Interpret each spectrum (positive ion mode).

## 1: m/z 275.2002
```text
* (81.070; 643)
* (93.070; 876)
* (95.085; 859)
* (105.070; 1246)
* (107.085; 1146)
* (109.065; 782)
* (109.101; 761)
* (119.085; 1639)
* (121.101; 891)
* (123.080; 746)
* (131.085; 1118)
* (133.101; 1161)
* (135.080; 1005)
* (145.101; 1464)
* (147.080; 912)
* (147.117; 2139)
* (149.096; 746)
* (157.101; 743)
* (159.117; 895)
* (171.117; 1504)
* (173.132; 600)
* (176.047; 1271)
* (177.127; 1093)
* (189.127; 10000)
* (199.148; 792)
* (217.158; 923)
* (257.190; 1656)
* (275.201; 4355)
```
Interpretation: The ion is C18H27O2+. (p = 1.00). RT = 3.7 min.
Peak formulas, by exact mass: 81.070 C6H9+; 93.070 C7H9+; 95.085 C7H11+; 105.070 C8H9+; 107.085 C8H11+; 109.065 C7H9O+; 109.101 C8H13+; 119.085 C9H11+; 121.101 C9H13+; 123.080 C8H11O+; 131.085 C10H11+; 133.101 C10H13+; 135.080 C9H11O+; 145.101 C11H13+; 147.080 C10H11O+; 147.117 C11H15+; 149.096 C10H13O+; 157.101 C12H13+; 159.117 C12H15+; 171.117 C13H15+; 173.132 C13H17+; 177.127 C12H17O+ (C6H10O lost); 189.127 C13H17O+ (C5H10O lost); 199.148 C15H19+ (C3H8O2 lost); 217.158 C15H21O+ (C3H6O lost); 257.190 C18H25O+ (H2O lost); 275.201 precursor

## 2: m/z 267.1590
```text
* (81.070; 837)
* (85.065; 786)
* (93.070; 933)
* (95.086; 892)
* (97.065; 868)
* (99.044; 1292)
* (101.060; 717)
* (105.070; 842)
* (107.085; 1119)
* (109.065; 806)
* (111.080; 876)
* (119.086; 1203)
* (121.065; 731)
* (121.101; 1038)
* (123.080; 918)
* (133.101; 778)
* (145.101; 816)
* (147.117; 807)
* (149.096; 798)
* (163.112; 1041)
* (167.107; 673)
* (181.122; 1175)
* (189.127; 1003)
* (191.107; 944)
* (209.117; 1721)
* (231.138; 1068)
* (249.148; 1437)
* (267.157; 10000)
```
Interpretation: No confident match or formula. RT = 3.6 min

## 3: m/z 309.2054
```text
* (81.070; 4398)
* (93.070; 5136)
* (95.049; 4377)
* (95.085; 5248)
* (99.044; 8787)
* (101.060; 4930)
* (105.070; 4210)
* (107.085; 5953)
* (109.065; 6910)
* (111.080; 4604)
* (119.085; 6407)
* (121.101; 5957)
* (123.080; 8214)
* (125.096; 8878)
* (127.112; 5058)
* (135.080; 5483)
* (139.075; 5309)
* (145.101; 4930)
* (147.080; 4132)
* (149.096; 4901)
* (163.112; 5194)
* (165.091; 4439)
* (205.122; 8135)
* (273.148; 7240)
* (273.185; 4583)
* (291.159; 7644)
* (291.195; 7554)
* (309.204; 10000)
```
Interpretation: The ion is C18H29O4+. (p = 0.98). RT = 3.7 min.
Peak formulas, by exact mass: 81.070 C6H9+; 93.070 C7H9+; 95.049 C6H7O+; 95.085 C7H11+; 99.044 C5H7O2+; 101.060 C5H9O2+; 105.070 C8H9+; 107.085 C8H11+; 109.065 C7H9O+; 111.080 C7H11O+; 119.085 C9H11+; 121.101 C9H13+; 123.080 C8H11O+; 125.096 C8H13O+; 127.112 C8H15O+; 135.080 C9H11O+; 139.075 C8H11O2+; 145.101 C11H13+; 147.080 C10H11O+; 149.096 C10H13O+; 163.112 C11H15O+; 165.091 C10H13O2+; 205.122 C13H17O2+; 273.185 C18H25O2+ (2 H2O lost); 291.195 C18H27O3+ (H2O lost); 309.204 precursor

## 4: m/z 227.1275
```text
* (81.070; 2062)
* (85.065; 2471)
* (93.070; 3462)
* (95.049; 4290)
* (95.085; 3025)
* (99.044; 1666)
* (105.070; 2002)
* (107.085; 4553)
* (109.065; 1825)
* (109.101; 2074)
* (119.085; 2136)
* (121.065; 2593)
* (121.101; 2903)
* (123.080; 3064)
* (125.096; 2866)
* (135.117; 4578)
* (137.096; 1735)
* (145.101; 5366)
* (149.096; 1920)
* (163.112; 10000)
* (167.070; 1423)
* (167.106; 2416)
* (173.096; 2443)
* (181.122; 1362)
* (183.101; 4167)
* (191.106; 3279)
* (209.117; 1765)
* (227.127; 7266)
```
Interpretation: The ion is C12H19O4+. Possibly formed in the source. (p = 1.00). RT = 3.7 min.
Peak formulas, by exact mass: 81.070 C6H9+; 85.065 C5H9O+; 93.070 C7H9+; 95.049 C6H7O+; 95.085 C7H11+; 99.044 C5H7O2+; 105.070 C8H9+; 107.085 C8H11+; 109.065 C7H9O+; 109.101 C8H13+; 119.085 C9H11+; 121.065 C8H9O+; 121.101 C9H13+; 123.080 C8H11O+; 125.096 C8H13O+; 135.117 C10H15+ (C2H4O4 lost); 137.096 C9H13O+ (C3H6O3 lost); 145.101 C11H13+ (CH6O4 lost); 149.096 C10H13O+ (C2H6O3 lost); 163.112 C11H15O+ (CH2O2 + H2O lost); 167.070 C9H11O3+ (C3H8O lost); 167.106 C10H15O2+ (C2H4O2 lost); 173.096 C12H13O+ (3 H2O lost); 181.122 C11H17O2+ (CH2O2 lost); 183.101 C10H15O3+ (C2H4O lost); 191.106 C12H15O2+ (2 H2O lost); 209.117 C12H17O3+ (H2O lost); 227.127 precursor

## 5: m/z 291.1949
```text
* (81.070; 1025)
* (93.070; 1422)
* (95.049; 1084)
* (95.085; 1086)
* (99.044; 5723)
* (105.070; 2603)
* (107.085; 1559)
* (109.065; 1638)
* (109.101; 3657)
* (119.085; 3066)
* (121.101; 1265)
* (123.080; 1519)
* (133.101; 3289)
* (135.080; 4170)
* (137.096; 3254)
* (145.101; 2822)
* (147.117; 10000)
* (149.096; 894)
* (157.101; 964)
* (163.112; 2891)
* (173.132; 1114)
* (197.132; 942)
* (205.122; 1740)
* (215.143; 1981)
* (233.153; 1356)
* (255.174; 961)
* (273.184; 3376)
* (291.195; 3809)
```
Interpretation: The ion is C18H27O3+. (p = 1.00). RT = 3.6 min.
Peak formulas, by exact mass: 81.070 C6H9+; 93.070 C7H9+; 95.049 C6H7O+; 95.085 C7H11+; 99.044 C5H7O2+; 105.070 C8H9+; 107.085 C8H11+; 109.065 C7H9O+; 109.101 C8H13+; 119.085 C9H11+; 121.101 C9H13+; 123.080 C8H11O+; 133.101 C10H13+; 135.080 C9H11O+; 137.096 C9H13O+; 145.101 C11H13+; 147.117 C11H15+; 149.096 C10H13O+; 157.101 C12H13+; 163.112 C11H15O+; 173.132 C13H17+; 197.132 C15H17+ (C3H10O3 lost); 205.122 C13H17O2+ (C5H10O lost); 215.143 C15H19O+ (C3H8O2 lost); 233.153 C15H21O2+ (C3H6O lost); 255.174 C18H23O+ (2 H2O lost); 273.184 C18H25O2+ (H2O lost); 291.195 precursor

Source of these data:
Species named by the depositors: Homo sapiens
Instrument: Q Exactive
Preparation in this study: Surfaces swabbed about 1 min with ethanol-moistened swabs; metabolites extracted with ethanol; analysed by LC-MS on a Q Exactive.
Setting: house
Extract: ethanol
Material: surface swab
Data set: Homechem LCMS data
